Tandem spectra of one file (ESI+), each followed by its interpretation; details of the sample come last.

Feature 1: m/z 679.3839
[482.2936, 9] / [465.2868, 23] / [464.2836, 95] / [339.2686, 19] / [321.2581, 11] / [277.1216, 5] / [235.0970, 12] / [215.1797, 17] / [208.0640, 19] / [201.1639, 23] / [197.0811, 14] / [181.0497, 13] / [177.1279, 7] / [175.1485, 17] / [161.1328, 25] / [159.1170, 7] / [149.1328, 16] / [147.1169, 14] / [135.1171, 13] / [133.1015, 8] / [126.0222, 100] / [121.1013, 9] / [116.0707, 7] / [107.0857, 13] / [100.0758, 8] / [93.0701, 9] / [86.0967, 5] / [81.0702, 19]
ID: C32H59N2O11S+; most likely C32H55NO11S as [M+NH4]+. No structure assigned. Class: Steroids and steroid derivatives. RT = 3.2 min.
Chance of each structure for C32H55NO11S [M+NH4]+: CC(CCC(=O)NCCS(=O)(=O)O)C1CCC2C3C(O)CC4CC(OC5OC(CO)C(O)C(O)C5O)CCC4(C)C3CCC12C (in silico): 0.09; CC(CCC(=O)NCCS(=O)(=O)O)C1CCC2C3C(OC4OC(CO)C(O)C(O)C4O)CC4CC(O)CCC4(C)C3CCC12C (in silico): 0.03; not listed: 0.88
Fragment ions: 81.0702 C6H9+; 86.0967 C5H12N+; 93.0701 C7H9+; 100.0758 C5H10NO+; 107.0857 C8H11+; 116.0707 C5H10NO2+; 121.1013 C9H13+; 126.0222 C2H8NO3S+; 133.1015 C10H13+; 135.1171 C10H15+; 147.1169 C11H15+; 149.1328 C11H17+; 159.1170 C12H15+; 161.1328 C12H17+; 175.1485 C13H19+; 177.1279 C12H17O+; 181.0497 C9H9O4+; 197.0811 C10H13O4+; 201.1639 C15H21+; 208.0640 C7H14NO4S+; 215.1797 C16H23+; 235.0970 C13H15O4+; 277.1216 C11H21N2O4S+; 339.2686 C24H35O+; 482.2936 C26H44NO5S+

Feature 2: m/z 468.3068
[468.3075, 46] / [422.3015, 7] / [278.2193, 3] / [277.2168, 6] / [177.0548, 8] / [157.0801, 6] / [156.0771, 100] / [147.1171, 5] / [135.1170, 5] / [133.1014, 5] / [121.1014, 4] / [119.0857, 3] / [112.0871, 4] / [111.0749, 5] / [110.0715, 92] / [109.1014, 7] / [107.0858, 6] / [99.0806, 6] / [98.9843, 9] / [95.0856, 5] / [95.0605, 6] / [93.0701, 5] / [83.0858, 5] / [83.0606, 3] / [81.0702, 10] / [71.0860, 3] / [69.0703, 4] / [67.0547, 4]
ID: C24H42N3O6+; most likely C24H41N3O6 as [M+H]+. No structure assigned. RT = 3.2 min.
Fragment ions: 81.0702 C6H9+; 83.0858 C6H11+; 93.0701 C7H9+; 95.0605 C5H7N2+; 95.0856 C7H11+; 99.0806 C6H11O+; 107.0858 C8H11+; 109.1014 C8H13+; 110.0715 C5H8N3+; 121.1014 C9H13+; 133.1014 C10H13+; 135.1170 C10H15+; 147.1171 C11H15+; 156.0771 C6H10N3O2+; 177.0548 C10H9O3+; 277.2168 C18H29O2+; 422.3015 C23H40N3O4+ (loss of CH2O2); 468.3075 C24H42N3O6+ (precursor)

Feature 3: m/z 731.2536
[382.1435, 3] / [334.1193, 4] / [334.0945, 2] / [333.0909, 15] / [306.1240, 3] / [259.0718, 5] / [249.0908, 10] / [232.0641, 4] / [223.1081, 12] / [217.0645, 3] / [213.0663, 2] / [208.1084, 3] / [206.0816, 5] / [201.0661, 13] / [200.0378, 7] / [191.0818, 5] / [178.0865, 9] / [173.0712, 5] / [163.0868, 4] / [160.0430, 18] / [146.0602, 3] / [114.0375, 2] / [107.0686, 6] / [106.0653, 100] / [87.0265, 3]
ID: Composition C33H43N6O9S2+; not identified further. Class: Carboxylic acids and derivatives. RT = 3.2 min.
Fragment ions: 106.0653 C7H8N+; 160.0430 C6H10NO2S+; 173.0712 C10H9N2O+; 178.0865 C10H12NO2+; 191.0818 C10H11N2O2+; 200.0378 C8H10NO3S+; 206.0816 C11H12NO3+; 223.1081 C11H15N2O3+

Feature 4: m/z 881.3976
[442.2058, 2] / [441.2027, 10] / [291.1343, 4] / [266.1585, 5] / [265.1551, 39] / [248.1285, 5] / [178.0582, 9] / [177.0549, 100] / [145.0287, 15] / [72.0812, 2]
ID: Composition C48H57N4O12+; not identified further. Class: Cinnamic acids and derivatives. RT = 3.2 min.
Chance of each structure for C24H28N2O6 [2M+H]+: Diferuloyl putrescine, COc1cc(C=CC(=O)NCCCCNC(=O)C=Cc2ccc(O)c(OC)c2)ccc1O: 0.30; not listed: 0.70
Fragment ions: 145.0287 C9H5O2+; 177.0549 C10H9O3+; 248.1285 C14H18NO3+; 265.1551 C14H21N2O3+; 291.1343 C15H19N2O4+; 441.2027 C24H29N2O6+

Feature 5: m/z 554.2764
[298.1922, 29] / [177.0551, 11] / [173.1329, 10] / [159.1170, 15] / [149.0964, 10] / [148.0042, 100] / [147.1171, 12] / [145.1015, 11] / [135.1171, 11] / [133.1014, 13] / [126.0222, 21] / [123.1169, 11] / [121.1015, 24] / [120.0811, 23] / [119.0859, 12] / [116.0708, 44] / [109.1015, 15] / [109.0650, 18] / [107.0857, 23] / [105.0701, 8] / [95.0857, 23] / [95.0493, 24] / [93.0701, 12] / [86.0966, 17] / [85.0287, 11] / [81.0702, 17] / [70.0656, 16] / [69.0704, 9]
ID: C26H45NNaO8S+; most likely C26H45NO8S as [M+Na]+. No structure assigned. RT = 3.3 min.
Fragment ions: 69.0704 C5H9+; 70.0656 C4H8N+; 81.0702 C6H9+; 85.0287 C4H5O2+; 86.0966 C5H12N+; 93.0701 C7H9+; 95.0493 C6H7O+; 95.0857 C7H11+; 105.0701 C8H9+; 107.0857 C8H11+; 109.0650 C7H9O+; 109.1015 C8H13+; 116.0708 C5H10NO2+; 119.0859 C9H11+; 120.0811 C8H10N+; 121.1015 C9H13+; 123.1169 C9H15+; 126.0222 C2H8NO3S+; 133.1014 C10H13+; 135.1171 C10H15+; 145.1015 C11H13+; 147.1171 C11H15+; 149.0964 C10H13O+; 159.1170 C12H15+; 173.1329 C13H17+; 177.0551 C10H9O3+

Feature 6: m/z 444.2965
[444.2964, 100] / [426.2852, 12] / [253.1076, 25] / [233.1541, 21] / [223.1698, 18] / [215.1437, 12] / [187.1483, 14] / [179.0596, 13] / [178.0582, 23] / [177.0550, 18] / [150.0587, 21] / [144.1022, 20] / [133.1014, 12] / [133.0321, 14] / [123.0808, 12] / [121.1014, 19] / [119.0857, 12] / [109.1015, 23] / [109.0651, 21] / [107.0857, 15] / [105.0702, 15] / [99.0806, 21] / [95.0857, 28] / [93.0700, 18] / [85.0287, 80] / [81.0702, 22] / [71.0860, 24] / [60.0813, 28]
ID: C23H42NO7+; most likely C23H41NO7 as [M+H]+. No structure assigned. Class: Fatty Acyls. RT = 3.3 min.
Fragment ions: 60.0813 C3H10N+; 71.0860 C5H11+; 81.0702 C6H9+; 85.0287 C4H5O2+; 93.0700 C7H9+; 95.0857 C7H11+; 99.0806 C6H11O+; 105.0702 C8H9+; 107.0857 C8H11+; 109.0651 C7H9O+; 109.1015 C8H13+; 119.0857 C9H11+; 121.1014 C9H13+; 123.0808 C8H11O+; 133.1014 C10H13+; 144.1022 C7H14NO2+; 177.0550 C10H9O3+; 187.1483 C14H19+; 215.1437 C15H19O+; 223.1698 C14H23O2+; 233.1541 C15H21O2+; 426.2852 C23H40NO6+ (loss of H2O); 444.2964 C23H42NO7+ (precursor)

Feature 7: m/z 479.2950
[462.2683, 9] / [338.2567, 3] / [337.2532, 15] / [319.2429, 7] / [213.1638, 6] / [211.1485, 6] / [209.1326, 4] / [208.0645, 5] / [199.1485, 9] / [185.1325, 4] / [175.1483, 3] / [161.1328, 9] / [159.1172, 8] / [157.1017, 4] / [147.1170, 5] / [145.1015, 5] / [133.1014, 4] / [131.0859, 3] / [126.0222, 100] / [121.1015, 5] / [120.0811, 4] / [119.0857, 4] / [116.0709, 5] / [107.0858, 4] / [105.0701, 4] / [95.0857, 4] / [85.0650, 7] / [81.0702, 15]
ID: Precursor ion composition C26H43N2O4S+; no structure assigned. RT = 3.3 min.
Fragment ions: 81.0702 C6H9+; 85.0650 C5H9O+; 107.0858 C8H11+; 116.0709 C5H10NO2+; 121.1015 C9H13+; 126.0222 C2H8NO3S+; 133.1014 C10H13+; 145.1015 C11H13+; 147.1170 C11H15+; 159.1172 C12H15+; 161.1328 C12H17+; 199.1485 C15H19+; 208.0645 C7H14NO4S+; 211.1485 C16H19+; 213.1638 C16H21+; 462.2683 C26H40NO4S+ (loss of NH3)

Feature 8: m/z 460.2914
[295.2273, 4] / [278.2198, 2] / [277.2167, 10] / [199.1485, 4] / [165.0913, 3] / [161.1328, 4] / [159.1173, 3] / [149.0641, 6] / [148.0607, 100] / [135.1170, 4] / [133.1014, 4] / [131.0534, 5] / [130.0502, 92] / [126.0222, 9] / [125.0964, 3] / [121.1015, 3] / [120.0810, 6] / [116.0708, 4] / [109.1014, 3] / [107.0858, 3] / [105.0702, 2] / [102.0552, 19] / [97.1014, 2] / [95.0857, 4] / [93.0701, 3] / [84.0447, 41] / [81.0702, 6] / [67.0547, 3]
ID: C23H42NO8+; most likely C23H41NO8 as [M+H]+. No structure assigned. Class: Carboxylic acids and derivatives. RT = 3.4 min.
Fragment ions: 81.0702 C6H9+; 84.0447 C4H6NO+; 102.0552 C4H8NO2+; 116.0708 C5H10NO2+; 120.0810 C8H10N+; 130.0502 C5H8NO3+; 148.0607 C5H10NO4+; 277.2167 C18H29O2+; 295.2273 C18H31O3+

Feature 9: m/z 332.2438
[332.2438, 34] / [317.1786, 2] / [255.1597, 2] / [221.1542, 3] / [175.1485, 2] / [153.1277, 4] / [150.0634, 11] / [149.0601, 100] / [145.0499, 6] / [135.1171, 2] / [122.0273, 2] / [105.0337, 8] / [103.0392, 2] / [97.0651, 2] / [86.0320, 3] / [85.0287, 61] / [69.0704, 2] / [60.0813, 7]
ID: acylcarnitine; CAR 10:0;O; C17H33NO5; [M+H]+. The places of the oxygens and of any double bond are not determined. RT = 3.4 min.
Fragment ions: 60.0813 C3H10N+; 85.0287 C4H5O2+; 105.0337 C7H5O+; 145.0499 C6H9O4+; 149.0601 C9H9O2+; 332.2438 C17H34NO5+ (precursor)

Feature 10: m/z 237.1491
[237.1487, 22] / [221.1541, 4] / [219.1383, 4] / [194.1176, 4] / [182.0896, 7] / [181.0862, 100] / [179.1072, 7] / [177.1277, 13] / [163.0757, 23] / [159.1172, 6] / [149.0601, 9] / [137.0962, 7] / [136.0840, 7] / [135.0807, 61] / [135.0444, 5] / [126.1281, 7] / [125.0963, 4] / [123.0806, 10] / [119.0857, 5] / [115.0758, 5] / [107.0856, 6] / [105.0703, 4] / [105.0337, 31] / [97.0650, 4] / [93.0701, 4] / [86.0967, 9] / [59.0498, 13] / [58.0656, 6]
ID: Composition C14H21O3+; not identified further. RT = 3.4 min.
Fragment ions: 59.0498 C3H7O+; 97.0650 C6H9O+; 105.0337 C7H5O+; 105.0703 C8H9+; 107.0856 C8H11+; 115.0758 C6H11O2+; 119.0857 C9H11+; 123.0806 C8H11O+; 135.0444 C8H7O2+; 135.0807 C9H11O+; 137.0962 C9H13O+; 149.0601 C9H9O2+ (loss of C5H12O); 159.1172 C12H15+ (loss of C2H6O3); 163.0757 C10H11O2+ (loss of C4H10O); 177.1277 C12H17O+ (loss of C2H4O2); 179.1072 C11H15O2+ (loss of C3H6O); 181.0862 C10H13O3+ (loss of C4H8); 237.1487 C14H21O3+ (precursor)

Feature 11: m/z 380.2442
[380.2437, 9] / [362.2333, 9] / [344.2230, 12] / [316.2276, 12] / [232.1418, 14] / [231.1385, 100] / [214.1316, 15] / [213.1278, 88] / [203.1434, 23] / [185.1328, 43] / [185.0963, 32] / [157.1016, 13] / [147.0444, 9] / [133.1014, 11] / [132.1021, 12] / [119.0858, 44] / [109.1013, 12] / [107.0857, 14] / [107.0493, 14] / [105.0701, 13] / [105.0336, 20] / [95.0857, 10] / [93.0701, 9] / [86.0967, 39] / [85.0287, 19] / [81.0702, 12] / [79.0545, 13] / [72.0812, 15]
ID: C21H34NO5+; most likely C21H33NO5 as [M+H]+. No structure assigned. RT = 3.4 min.
Fragment ions: 72.0812 C4H10N+; 79.0545 C6H7+; 81.0702 C6H9+; 85.0287 C4H5O2+; 86.0967 C5H12N+; 93.0701 C7H9+; 95.0857 C7H11+; 105.0336 C7H5O+; 105.0701 C8H9+; 107.0493 C7H7O+; 107.0857 C8H11+; 109.1013 C8H13+; 119.0858 C9H11+; 132.1021 C6H14NO2+; 133.1014 C10H13+; 147.0444 C9H7O2+; 157.1016 C12H13+; 185.0963 C13H13O+; 185.1328 C14H17+; 203.1434 C14H19O+; 231.1385 C15H19O2+; 316.2276 C20H30NO2+ (loss of CH2O2 + H2O); 344.2230 C21H30NO3+ (loss of 2 H2O); 362.2333 C21H32NO4+ (loss of H2O); 380.2437 C21H34NO5+ (precursor)

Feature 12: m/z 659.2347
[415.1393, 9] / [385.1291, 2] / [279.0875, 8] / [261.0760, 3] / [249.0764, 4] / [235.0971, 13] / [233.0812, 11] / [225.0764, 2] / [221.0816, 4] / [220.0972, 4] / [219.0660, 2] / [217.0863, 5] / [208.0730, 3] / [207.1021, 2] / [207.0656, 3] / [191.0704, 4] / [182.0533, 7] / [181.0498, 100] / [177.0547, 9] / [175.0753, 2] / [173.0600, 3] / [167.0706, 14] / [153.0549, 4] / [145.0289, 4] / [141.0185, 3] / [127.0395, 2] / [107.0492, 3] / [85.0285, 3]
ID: C33H39O14+; most likely C33H38O14 as [M+H]+. No structure assigned. RT = 3.4 min.
Fragment ions: 167.0706 C9H11O3+; 177.0547 C10H9O3+; 181.0498 C9H9O4+; 191.0704 C11H11O3+; 217.0863 C13H13O3+; 233.0812 C13H13O4+; 235.0971 C13H15O4+; 279.0875 C14H15O6+; 415.1393 C22H23O8+

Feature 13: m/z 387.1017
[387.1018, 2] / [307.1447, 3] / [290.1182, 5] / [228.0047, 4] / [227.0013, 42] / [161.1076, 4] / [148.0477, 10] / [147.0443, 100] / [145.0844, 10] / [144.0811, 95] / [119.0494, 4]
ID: C19H19N2O5S+; most likely C19H18N2O5S as [M+H]+. No structure assigned. RT = 3.4 min.
Chance of each structure for C19H18N2O5S [M+H]+: O=C(C=Cc1ccc(OS(=O)(=O)O)cc1)NCCc1c[nH]c2ccccc12 (in silico): 0.22; not listed: 0.78
Fragment ions: 144.0811 C10H10N+; 147.0443 C9H7O2+; 161.1076 C10H13N2+; 227.0013 C9H7O5S+; 290.1182 C19H16NO2+ (loss of H3NO3S); 387.1018 C19H19N2O5S+ (precursor)

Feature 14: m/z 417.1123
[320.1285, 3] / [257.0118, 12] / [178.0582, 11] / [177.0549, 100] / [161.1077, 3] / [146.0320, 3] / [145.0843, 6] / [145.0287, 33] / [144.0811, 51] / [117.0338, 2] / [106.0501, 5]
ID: C20H21N2O6S+; most likely C20H20N2O6S as [M+H]+. No structure assigned. RT = 3.4 min.
Chance of each structure for C20H20N2O6S [M+H]+: COc1cc(C=CC(=O)NCCc2c[nH]c3ccccc23)ccc1OS(=O)(=O)O (in silico): 0.22; not listed: 0.78
Fragment ions: 106.0501 C3H8NO3+; 144.0811 C10H10N+; 145.0287 C9H5O2+; 177.0549 C10H9O3+; 257.0118 C10H9O6S+

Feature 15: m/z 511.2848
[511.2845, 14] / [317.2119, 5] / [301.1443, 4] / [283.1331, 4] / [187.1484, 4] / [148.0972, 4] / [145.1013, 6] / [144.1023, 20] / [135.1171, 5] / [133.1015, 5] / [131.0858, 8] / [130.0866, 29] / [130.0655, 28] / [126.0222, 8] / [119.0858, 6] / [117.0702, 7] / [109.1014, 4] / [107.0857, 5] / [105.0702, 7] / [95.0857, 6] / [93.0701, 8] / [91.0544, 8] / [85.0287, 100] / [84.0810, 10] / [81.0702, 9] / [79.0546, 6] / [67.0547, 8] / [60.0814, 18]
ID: Composition C26H43N2O6S+; not identified further. Another ion of the same compound would help confirm this. RT = 3.5 min.
Fragment ions: 60.0814 C3H10N+; 67.0547 C5H7+; 79.0546 C6H7+; 81.0702 C6H9+; 84.0810 C5H10N+; 85.0287 C4H5O2+; 91.0544 C7H7+; 93.0701 C7H9+; 95.0857 C7H11+; 105.0702 C8H9+; 107.0857 C8H11+; 109.1014 C8H13+; 117.0702 C9H9+; 119.0858 C9H11+; 126.0222 C2H8NO3S+; 130.0655 C9H8N+; 130.0866 C6H12NO2+; 131.0858 C10H11+; 133.1015 C10H13+; 135.1171 C10H15+; 144.1023 C7H14NO2+; 145.1013 C11H13+; 187.1484 C14H19+; 317.2119 C20H29O3+; 511.2845 C26H43N2O6S+ (precursor)

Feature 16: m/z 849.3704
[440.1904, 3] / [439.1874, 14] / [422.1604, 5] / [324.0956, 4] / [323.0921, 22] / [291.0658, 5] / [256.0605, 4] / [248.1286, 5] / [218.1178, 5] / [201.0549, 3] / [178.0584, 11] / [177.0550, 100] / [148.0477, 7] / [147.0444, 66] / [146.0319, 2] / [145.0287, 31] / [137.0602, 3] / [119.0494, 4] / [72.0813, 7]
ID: No confident match or formula. RT = 3.5 min

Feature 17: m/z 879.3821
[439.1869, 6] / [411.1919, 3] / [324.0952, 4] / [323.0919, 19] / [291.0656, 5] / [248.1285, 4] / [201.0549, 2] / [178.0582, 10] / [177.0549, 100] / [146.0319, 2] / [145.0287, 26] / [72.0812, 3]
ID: Unassigned. RT = 3.5 min

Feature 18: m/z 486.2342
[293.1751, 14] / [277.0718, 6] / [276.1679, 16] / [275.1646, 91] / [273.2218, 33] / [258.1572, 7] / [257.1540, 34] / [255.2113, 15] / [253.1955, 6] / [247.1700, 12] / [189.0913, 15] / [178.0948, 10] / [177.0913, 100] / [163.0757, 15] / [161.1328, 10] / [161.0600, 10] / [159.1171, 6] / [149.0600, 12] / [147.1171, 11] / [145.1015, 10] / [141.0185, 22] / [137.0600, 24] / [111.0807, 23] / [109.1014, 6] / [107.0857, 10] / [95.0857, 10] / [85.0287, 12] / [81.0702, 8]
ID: C23H36NO10+; most likely C23H32O10 as [M+NH4]+. No structure assigned. RT = 3.5 min.
Fragment ions: 81.0702 C6H9+; 85.0287 C4H5O2+; 95.0857 C7H11+; 107.0857 C8H11+; 109.1014 C8H13+; 111.0807 C7H11O+; 137.0600 C8H9O2+; 141.0185 C6H5O4+; 145.1015 C11H13+; 147.1171 C11H15+; 149.0600 C9H9O2+; 159.1171 C12H15+; 161.0600 C10H9O2+; 161.1328 C12H17+; 163.0757 C10H11O2+; 177.0913 C11H13O2+; 189.0913 C12H13O2+; 247.1700 C16H23O2+; 253.1955 C19H25+; 255.2113 C19H27+; 257.1540 C17H21O2+; 273.2218 C19H29O+; 275.1646 C17H23O3+; 293.1751 C17H25O4+

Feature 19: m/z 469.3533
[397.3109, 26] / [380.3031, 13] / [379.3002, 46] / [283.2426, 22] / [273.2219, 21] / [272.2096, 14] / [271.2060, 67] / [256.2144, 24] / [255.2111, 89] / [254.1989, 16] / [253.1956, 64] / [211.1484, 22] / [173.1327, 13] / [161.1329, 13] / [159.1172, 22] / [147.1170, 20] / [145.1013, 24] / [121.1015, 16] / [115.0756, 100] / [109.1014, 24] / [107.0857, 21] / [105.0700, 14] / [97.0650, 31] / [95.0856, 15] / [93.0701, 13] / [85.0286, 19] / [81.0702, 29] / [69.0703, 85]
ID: C27H49O6+; most likely C27H48O6 as [M+H]+. No structure assigned. Class: Steroids and steroid derivatives. RT = 3.5 min.
Fragment ions: 69.0703 C5H9+; 81.0702 C6H9+; 85.0286 C4H5O2+; 93.0701 C7H9+; 95.0856 C7H11+; 97.0650 C6H9O+; 105.0700 C8H9+; 107.0857 C8H11+; 109.1014 C8H13+; 115.0756 C6H11O2+; 121.1015 C9H13+; 145.1013 C11H13+; 147.1170 C11H15+; 159.1172 C12H15+; 161.1329 C12H17+; 173.1327 C13H17+; 211.1484 C16H19+; 253.1956 C19H25+; 255.2111 C19H27+; 379.3002 C27H39O+ (loss of H10O5); 397.3109 C27H41O2+ (loss of H8O4)

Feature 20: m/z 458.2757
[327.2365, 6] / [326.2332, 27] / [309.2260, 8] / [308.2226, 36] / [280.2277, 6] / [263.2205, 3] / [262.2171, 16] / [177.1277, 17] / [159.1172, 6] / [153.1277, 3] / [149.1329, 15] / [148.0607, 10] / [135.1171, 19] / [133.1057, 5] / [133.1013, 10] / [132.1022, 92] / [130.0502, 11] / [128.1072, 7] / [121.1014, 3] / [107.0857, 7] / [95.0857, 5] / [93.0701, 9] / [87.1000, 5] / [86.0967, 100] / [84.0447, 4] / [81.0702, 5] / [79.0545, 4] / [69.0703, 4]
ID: Composition C23H40NO8+; not identified further. Class: Carboxylic acids and derivatives. RT = 3.5 min.
Fragment ions: 79.0545 C6H7+; 81.0702 C6H9+; 84.0447 C4H6NO+; 86.0967 C5H12N+; 93.0701 C7H9+; 95.0857 C7H11+; 107.0857 C8H11+; 128.1072 C7H14NO+; 130.0502 C5H8NO3+; 132.1022 C6H14NO2+; 133.1013 C10H13+; 135.1171 C10H15+; 148.0607 C5H10NO4+; 149.1329 C11H17+; 159.1172 C12H15+; 177.1277 C12H17O+; 262.2171 C17H28NO+; 280.2277 C17H30NO2+; 308.2226 C18H30NO3+; 326.2332 C18H32NO4+

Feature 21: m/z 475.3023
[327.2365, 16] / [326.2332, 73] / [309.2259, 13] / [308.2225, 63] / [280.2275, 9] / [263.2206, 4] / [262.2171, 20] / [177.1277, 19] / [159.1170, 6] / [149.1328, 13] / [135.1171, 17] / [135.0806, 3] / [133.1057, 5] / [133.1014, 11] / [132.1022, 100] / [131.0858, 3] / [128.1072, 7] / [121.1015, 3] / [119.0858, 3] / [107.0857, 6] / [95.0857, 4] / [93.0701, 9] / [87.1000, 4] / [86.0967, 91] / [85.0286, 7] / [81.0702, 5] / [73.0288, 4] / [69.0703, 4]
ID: C23H43N2O8+; most likely C23H39NO8 as [M+NH4]+. No structure assigned. RT = 3.5 min.
Chance of each structure for C23H39NO8 [M+NH4]+: CCC=CCC1C(CC(=O)NC(C(=O)O)C(C)CC)CCC1OC1OCC(O)C(O)C1O (in silico): 0.10; not listed: 0.90
Fragment ions: 69.0703 C5H9+; 81.0702 C6H9+; 85.0286 C4H5O2+; 86.0967 C5H12N+; 93.0701 C7H9+; 95.0857 C7H11+; 107.0857 C8H11+; 128.1072 C7H14NO+; 132.1022 C6H14NO2+; 133.1014 C10H13+; 135.1171 C10H15+; 149.1328 C11H17+; 159.1170 C12H15+; 177.1277 C12H17O+; 262.2171 C17H28NO+; 280.2275 C17H30NO2+; 308.2225 C18H30NO3+; 326.2332 C18H32NO4+

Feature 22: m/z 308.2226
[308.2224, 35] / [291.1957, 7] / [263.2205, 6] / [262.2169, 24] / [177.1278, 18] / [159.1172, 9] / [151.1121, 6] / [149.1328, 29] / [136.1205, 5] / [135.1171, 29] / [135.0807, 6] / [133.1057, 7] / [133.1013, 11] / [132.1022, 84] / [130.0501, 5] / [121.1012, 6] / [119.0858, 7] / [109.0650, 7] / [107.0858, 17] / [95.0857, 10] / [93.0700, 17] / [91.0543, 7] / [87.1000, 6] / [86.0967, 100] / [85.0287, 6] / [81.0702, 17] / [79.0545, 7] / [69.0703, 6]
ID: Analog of FA 14:3 amide of leucine; mass difference -28.0313, -C2H4. 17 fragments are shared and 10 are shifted. That gives C18H29NO3 ([M+H]+). Likely change: C2H4 fewer (chain two carbons shorter). Treat the relationship as a lead only. Co-elutes with scan 20, which gives this ion as a fragment: possibly formed in the source. RT = 3.5 min.
Fragment ions: 69.0703 C5H9+; 79.0545 C6H7+; 81.0702 C6H9+; 86.0967 C5H12N+; 91.0543 C7H7+; 93.0700 C7H9+; 95.0857 C7H11+; 107.0858 C8H11+; 109.0650 C7H9O+; 119.0858 C9H11+; 121.1012 C9H13+; 132.1022 C6H14NO2+; 133.1013 C10H13+; 135.0807 C9H11O+; 135.1171 C10H15+; 149.1328 C11H17+; 159.1172 C12H15+; 177.1278 C12H17O+; 262.2169 C17H28NO+ (loss of CH2O2); 308.2224 C18H30NO3+ (precursor)

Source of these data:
Sample origin: Mus musculus
Instrument: Q Exactive
Study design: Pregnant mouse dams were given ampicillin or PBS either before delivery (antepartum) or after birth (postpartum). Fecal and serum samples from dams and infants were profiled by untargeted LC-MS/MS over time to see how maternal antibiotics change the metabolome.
Method: C18 positive mode DDA Q Exactive
Material: feces
Title: Maternal Infant Mouse Antibiotics
Repository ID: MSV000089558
